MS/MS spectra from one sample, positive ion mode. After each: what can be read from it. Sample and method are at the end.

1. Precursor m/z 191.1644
95.085 9 C7H11+
99.081 8 C6H11O+
115.112 12 C7H15O+
117.070 8
117.091 100 C6H13O2+
131.086 17
145.101 13
149.096 8
157.000 8
173.096 8
C10H23O3+; most likely C10H22O3 as [M+H]+. No structure assigned. Retention time: 404 s.

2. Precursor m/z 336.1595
107.049 100 C7H7O+
124.076 35 C7H10NO+
230.118 49 C14H16NO2+
336.159 16 C21H22NO3+ (precursor)
Ion formula C21H22NO3+; adduct and structure open. Retention time: 353 s.

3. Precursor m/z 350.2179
102.055 8 C4H8NO2+
104.071 52 C4H10NO2+
154.123 27 C9H16NO+
186.149 59 C10H20NO2+
198.149 54 C11H20NO2+
246.170 15 C12H24NO4+
258.170 38 C13H24NO4+
284.186 8 C15H26NO4+
290.196 63 C14H28NO5+
350.219 100 C16H32NO7+ (precursor)
Ion formula C16H32NO7+; adduct and structure open. Retention time: 304 s.

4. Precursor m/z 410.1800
151.076 32 C9H11O2+
315.123 25 C18H19O5+
329.138 49 C19H21O5+
347.150 43 C19H23O6+
357.133 40 C20H21O6+
357.171 25
375.144 100 C20H23O7+
392.173 35
393.154 81 C20H25O8+
410.177 36 C20H28NO8+ (precursor)
C20H28NO8+; most likely C20H24O8 as [M+NH4]+. No structure assigned. Retention time: 308 s.

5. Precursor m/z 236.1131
101.060 7 C5H9O2+
102.063 5
111.044 17 C6H7O2+
115.076 10 C6H11O2+
117.055 5 C5H9O3+
129.055 7 C6H9O3+
143.070 9 C7H11O3+
159.065 100 C7H11O4+
161.081 9 C7H13O4+
201.112 23
C9H18NO6+; most likely C9H14O6 as [M+NH4]+. No structure assigned. Retention time: 300 s.
Chance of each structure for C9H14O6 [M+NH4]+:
  triacetin, CC(=O)OCC(COC(C)=O)OC(C)=O: 24%
  1,1-diacetyloxypropan-2-yl acetate, CC(=O)OC(C)C(OC(C)=O)OC(C)=O: 9%
  6-(acetyloxymethoxy)-6-oxohexanoic acid, CC(=O)OCOC(=O)CCCCC(=O)O: 9%
  3,3-diacetyloxypropyl acetate, CC(=O)OCCC(OC(C)=O)OC(C)=O: 5%
  other: 53%

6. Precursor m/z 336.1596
107.049 100 C7H7O+
124.076 46 C7H10NO+
230.118 63 C14H16NO2+
336.159 41 C21H22NO3+ (precursor)
Ion formula C21H22NO3+; adduct and structure open. Retention time: 383 s.

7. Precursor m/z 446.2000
333.134 76 C18H21O6+
347.150 65 C19H23O6+
351.145 65 C18H23O7+
361.128 62 C19H21O7+
365.160 72 C19H25O7+
375.142 60
379.142 68
393.155 100 C20H25O8+
411.173 82
446.204 60 C20H32NO10+ (precursor)
Ion formula C20H32NO10+; adduct and structure open. Retention time: 311 s.

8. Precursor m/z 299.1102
107.086 2 C8H11+
127.037 4 C4H8NaO3+
161.097 2 C11H13O+
195.063 21 C8H12NaO4+
213.074 35 C8H14NaO5+
221.081 2 C12H13O4+
226.192 6
239.000 4
281.011 8
299.110 100 C12H20NaO7+ (precursor)
C12H20NaO7+; most likely C12H20O7 as [M+Na]+. No structure assigned. Retention time: 298 s.
Chance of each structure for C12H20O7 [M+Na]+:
  3R-[3R-(3R-Hydroxybutyryloxy)-butyryloxy)buteric acid, CC(O)CC(=O)OC(C)CC(=O)OC(C)CC(=O)O: 49%
  other: 51%

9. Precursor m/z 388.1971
275.129 44 C16H19O4+
293.139 42 C16H21O5+
307.118 40 C16H19O6+
307.155 46 C17H23O5+
321.134 44 C17H21O6+
325.129 51 C16H21O7+
335.150 54 C18H23O6+
353.123 46
353.161 72 C18H25O7+
370.187 100 C18H28NO7+
Ion formula C18H30NO8+; adduct and structure open. Retention time: 335 s.

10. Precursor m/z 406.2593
86.097 94 C5H12N+
95.049 29 C6H7O+
97.065 20 C6H9O+
105.070 21 C8H9+
132.102 100 C6H14NO2+
133.101 20 C10H13+
163.112 12 C11H15O+
226.145 43 C12H20NO3+
389.154 12
406.262 30 C23H36NO5+ (precursor)
Ion formula C23H36NO5+; adduct and structure open. Retention time: 409 s.

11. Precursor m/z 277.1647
83.086 15 C6H11+
97.101 63 C7H13+
107.086 29 C8H11+
125.096 100 C8H13O+
135.081 22 C9H11O+
153.091 19
189.112 32 C9H17O4+
203.128 61 C10H19O4+
227.128 27 C12H19O4+
259.154 43 C13H23O5+
C13H25O6+; most likely C13H24O6 as [M+H]+. No structure assigned. Retention time: 386 s.
Chance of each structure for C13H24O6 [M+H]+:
  9-O-(2,3-dihydroxypropyl) 1-O-methyl nonanedioate, COC(=O)CCCCCCCC(=O)OCC(O)CO (in silico): 7%
  other: 93%

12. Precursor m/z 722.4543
87.044 94 C4H7O2+
89.060 100 C4H9O2+
99.044 36 C5H7O2+
99.081 28 C6H11O+
115.075 21 C6H11O2+
117.055 11 C5H9O3+
131.070 49 C6H11O3+
133.086 72 C6H13O3+
175.097 15 C8H15O4+
177.113 19 C8H17O4+
C32H68NO16+; most likely C32H64O16 as [M+NH4]+. No structure assigned. Retention time: 392 s.

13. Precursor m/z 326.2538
115.075 6 C6H11O2+
117.091 100 C6H13O2+
175.133 29 C9H19O3+
233.175 6 C12H25O4+
263.128 9
291.123 14
291.159 6
294.134 7
309.133 16
309.227 38 C15H33O6+
C15H36NO6+; most likely C15H32O6 as [M+NH4]+. No structure assigned. Retention time: 329 s.

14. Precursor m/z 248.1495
93.070 10 C7H9+
111.081 8 C7H11O+
121.065 8 C8H9O+
139.076 84 C8H11O2+
157.086 9 C8H13O3+
167.071 100 C9H11O3+
171.102 8 C9H15O3+
174.055 8
199.097 45 C10H15O4+
216.066 15
C11H22NO5+; most likely C11H18O5 as [M+NH4]+. No structure assigned. Retention time: 376 s.

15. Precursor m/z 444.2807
81.070 8 C6H9+
87.044 8 C4H7O2+
89.060 58 C4H9O2+
99.081 35 C6H11O+
117.055 100 C5H9O3+
133.086 47 C6H13O3+
143.107 9 C8H15O2+
177.112 13 C8H17O4+
195.123 8 C8H19O5+
427.254 22 C19H39O10+
C19H42NO10+; most likely C19H38O10 as [M+NH4]+. No structure assigned. Retention time: 335 s.

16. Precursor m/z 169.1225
81.070 28 C6H9+
95.086 9 C7H11+
99.081 25 C6H11O+
105.070 8 C8H9+
107.086 10 C8H11+
109.065 14 C7H9O+
109.101 31 C8H13+
133.101 11 C10H13+
137.060 8
141.128 100 C9H17O+
Ion formula C10H17O2+; adduct and structure open. Possibly formed in the source. Retention time: 402 s.

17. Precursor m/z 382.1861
89.060 47 C4H9O2+
115.076 47 C6H11O2+
133.086 76 C6H13O3+
151.076 63 C9H11O2+
287.128 42 C17H19O4+
301.143 48 C18H21O4+
319.154 66 C18H23O5+
347.149 100 C19H23O6+
347.186 49
365.160 92 C19H25O7+
Ion formula C19H28NO7+; adduct and structure open. Retention time: 392 s.

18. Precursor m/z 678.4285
87.044 82 C4H7O2+
89.060 100 C4H9O2+
99.044 30 C5H7O2+
99.081 23 C6H11O+
115.076 36 C6H11O2+
117.055 8 C5H9O3+
131.070 41 C6H11O3+
133.086 68 C6H13O3+
175.097 12 C8H15O4+
177.112 16 C8H17O4+
C30H64NO15+; most likely C30H60O15 as [M+NH4]+. No structure assigned. Retention time: 387 s.

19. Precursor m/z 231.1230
93.070 22 C7H9+
95.086 7 C7H11+
111.081 15 C7H11O+
121.065 13 C8H9O+
139.076 100 C8H11O2+
157.086 22 C8H13O3+
167.071 73 C9H11O3+
171.044 8
171.102 8 C9H15O3+
199.097 8 C10H15O4+
C11H19O5+; most likely C11H18O5 as [M+H]+. No structure assigned. Retention time: 375 s.

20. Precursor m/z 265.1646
83.049 5 C5H7O+
89.060 50 C4H9O2+
115.075 100 C6H11O2+
127.075 24 C7H11O2+
133.086 42 C6H13O3+
233.139 17 C11H21O5+
Ion formula C12H25O6+; adduct and structure open. Retention time: 298 s.

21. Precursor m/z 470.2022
329.139 46 C19H21O5+
357.133 55 C20H21O6+
371.150 45 C21H23O6+
375.144 59 C20H23O7+
389.162 61
403.141 54 C21H23O8+
417.150 69
421.151 49 C21H25O9+
435.166 100 C22H27O9+
453.181 44
Ion formula C22H32NO10+; adduct and structure open. Retention time: 324 s.

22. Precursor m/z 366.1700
107.049 100 C7H7O+
119.049 51 C8H7O+
124.076 15 C7H10NO+
136.076 83 C8H10NO+
137.060 22 C8H9O2+
242.118 95 C15H16NO2+
260.128 24 C15H18NO3+
317.150 27
348.159 67 C22H22NO3+
366.165 21
Ion formula C22H24NO4+; adduct and structure open. Retention time: 327 s.

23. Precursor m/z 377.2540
81.070 20 C6H9+
95.049 20 C6H7O+
109.065 61 C7H9O+
121.101 20 C9H13+
123.081 56 C8H11O+
149.096 23 C10H13O+
273.185 33 C18H25O2+
291.195 100 C18H27O3+
305.211 24 C19H29O3+
359.148 17
C19H37O7+; most likely C19H36O7 as [M+H]+. No structure assigned. Retention time: 374 s.

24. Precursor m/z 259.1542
83.086 17 C6H11+
97.101 70 C7H13+
107.086 26 C8H11+
125.096 100 C8H13O+
135.081 19 C9H11O+
153.091 16 C9H13O2+
171.102 11
189.112 42
203.128 38 C10H19O4+
259.154 44 C13H23O5+ (precursor)
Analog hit: Diethyl 2-methyl-3-oxosuccinate | CCOC(=O)C(=O)C(C)C(=O)OCC | [M+H]+ | delta +56.0626 | +C4H8. So [M+H]+ of C13H22O5. The formula is firmer than the structure. Retention time: 384 s.

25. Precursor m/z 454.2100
313.143 40 C19H21O4+
341.139 45 C20H21O5+
359.149 73 C20H23O6+
373.165 62 C21H25O6+
387.145 41 C21H23O7+
391.177 48 C21H27O7+
401.155 60
405.156 51 C21H25O8+
419.169 100 C22H27O8+
437.180 79 C22H29O9+
C22H32NO9+; most likely C22H28O9 as [M+NH4]+. No structure assigned. Retention time: 382 s.

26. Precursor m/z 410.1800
301.143 30 C18H21O4+
315.123 31 C18H19O5+
329.138 44 C19H21O5+
347.150 50 C19H23O6+
357.134 28 C20H21O6+
375.144 100 C20H23O7+
375.182 40
392.172 24
393.152 78
410.182 35 C20H28NO8+ (precursor)
Ion formula C20H28NO8+; adduct and structure open. Retention time: 344 s.

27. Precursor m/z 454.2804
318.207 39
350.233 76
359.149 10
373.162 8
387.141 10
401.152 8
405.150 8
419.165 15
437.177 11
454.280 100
Unassigned. Retention time: 405 s.

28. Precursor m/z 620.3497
87.044 9 C4H7O2+
89.060 49 C4H9O2+
99.044 100 C5H7O2+
117.055 100 C5H9O3+
127.075 9 C7H11O2+
133.086 31 C6H13O3+
143.070 4 C7H11O3+
161.081 13 C7H13O4+
177.112 8 C8H17O4+
C26H54NO15+; most likely C26H50O15 as [M+NH4]+. No structure assigned. Retention time: 325 s.
Chance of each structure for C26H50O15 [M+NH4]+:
  O=C(O)CCOCCOCCOCCOCCOCCOCCOCCOCCOCCOCCOCCC(=O)O: 46%
  COC(=O)COCCOCCOCCOCCOCCOCCOCCOCCOCCOCCOCC(=O)OC: 3%
  other: 51%

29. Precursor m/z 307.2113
85.101 18 C6H13+
95.086 13 C7H11+
111.044 17 C6H7O2+
113.096 29 C7H13O+
155.107 12 C9H15O2+
177.127 14 C12H17O+
193.159 40 C13H21O+
221.154 100 C14H21O2+
239.165 18 C14H23O3+
289.143 12
Ion formula C15H31O6+; adduct and structure open. This ion alone may not settle the call. Retention time: 363 s.

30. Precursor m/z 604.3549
89.060 5 C4H9O2+
101.060 57 C5H9O2+
117.055 100 C5H9O3+
161.081 10 C7H13O4+
604.358 5 C26H54NO14+ (precursor)
C26H54NO14+; most likely C26H50O14 as [M+NH4]+. No structure assigned. Retention time: 388 s.
Chance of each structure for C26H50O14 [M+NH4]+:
  COC(=O)CCOCCOCCOCCOCCOCCOCCOCCOCCOCCOCCC(=O)OC: 12%
  CCOC(=O)CCOCCOCCOCCOCCOCCOCCOCCOCCOCCOCC(=O)OC: 9%
  COC(=O)COCCOCCOCCOCCOCCOCCOCCOCCOCCOCCOCC1CO1 (in silico): 3%
  other: 76%

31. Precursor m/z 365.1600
157.102 35 C12H13+
227.107 36 C15H15O2+
241.123 36 C16H17O2+
287.128 46 C17H19O4+
301.144 40 C18H21O4+
301.180 35
329.138 36 C19H21O5+
347.149 50 C19H23O6+
347.186 35
365.159 100 C19H25O7+ (precursor)
Ion formula C19H25O7+; adduct and structure open. Retention time: 383 s.

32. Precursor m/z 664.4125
81.070 12 C6H9+
87.044 19 C4H7O2+
89.060 100 C4H9O2+
99.081 23 C6H11O+
117.055 85 C5H9O3+
133.086 71 C6H13O3+
143.107 18 C8H15O2+
161.081 10 C7H13O4+
177.112 20 C8H17O4+
187.133 12 C10H19O3+
C29H62NO15+; most likely C29H58O15 as [M+NH4]+. No structure assigned. Retention time: 379 s.

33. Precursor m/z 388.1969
192.102 12 C11H14NO2+
220.097 27
252.123 22 C13H18NO4+
293.103 13 C15H17O6+
293.139 12 C16H21O5+
325.129 16 C16H21O7+
335.150 17 C18H23O6+
353.123 18
353.161 27 C18H25O7+
370.187 100 C18H28NO7+
Ion formula C18H30NO8+; adduct and structure open. Retention time: 313 s.

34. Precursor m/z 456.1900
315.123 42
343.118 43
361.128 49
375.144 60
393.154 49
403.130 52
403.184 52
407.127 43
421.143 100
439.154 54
Unassigned. Retention time: 324 s.

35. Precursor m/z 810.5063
81.070 10 C6H9+
87.044 100 C4H7O2+
89.060 92 C4H9O2+
99.044 28 C5H7O2+
99.080 21 C6H11O+
131.070 49 C6H11O3+
133.086 66 C6H13O3+
143.107 11 C8H15O2+
175.097 16 C8H15O4+
177.112 20 C8H17O4+
C36H76NO18+; most likely C36H72O18 as [M+NH4]+. No structure assigned. Retention time: 402 s.

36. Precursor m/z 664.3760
87.044 22 C4H7O2+
89.060 100 C4H9O2+
90.063 9
99.044 51 C5H7O2+
99.080 16 C6H11O+
117.055 45 C5H9O3+
127.075 8 C7H11O2+
133.086 66 C6H13O3+
134.090 8
177.113 19 C8H17O4+
C28H58NO16+; most likely C28H54O16 as [M+NH4]+. No structure assigned. Retention time: 334 s.
Chance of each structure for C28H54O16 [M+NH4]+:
  O=C(O)CCOCCOCCOCCOCCOCCOCCOCCOCCOCCOCCOCCOCCC(=O)O: 17%
  other: 83%

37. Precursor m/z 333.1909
111.080 13 C7H11O+
129.055 28 C6H9O3+
143.070 23 C7H11O3+
149.060 12 C9H9O2+
187.112 22 C13H15O+
205.123 26 C13H17O2+
215.107 16 C14H15O2+
233.117 100 C14H17O3+
251.128 31 C14H19O4+
265.143 56 C15H21O4+
C16H29O7+; most likely C16H28O7 as [M+H]+. No structure assigned. Retention time: 360 s.

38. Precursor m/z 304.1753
107.086 30 C8H11+
149.096 32 C10H13O+
177.091 60 C11H13O2+
191.082 41
191.106 31 C12H15O2+
195.103 38 C11H15O3+
209.117 63 C12H17O3+
223.097 38 C12H15O4+
237.112 100 C13H17O4+
255.123 48 C13H19O5+
C14H26NO6+; most likely C14H22O6 as [M+NH4]+. No structure assigned. Retention time: 411 s.

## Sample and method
Source given for the study: environmental samples
Instrument: Q Exactive
Sample metadata: setting: coral reef, Moorea; extract: solid-phase extraction (PPL); material: reef seawater dissolved organic matter (PPL extract)
Study: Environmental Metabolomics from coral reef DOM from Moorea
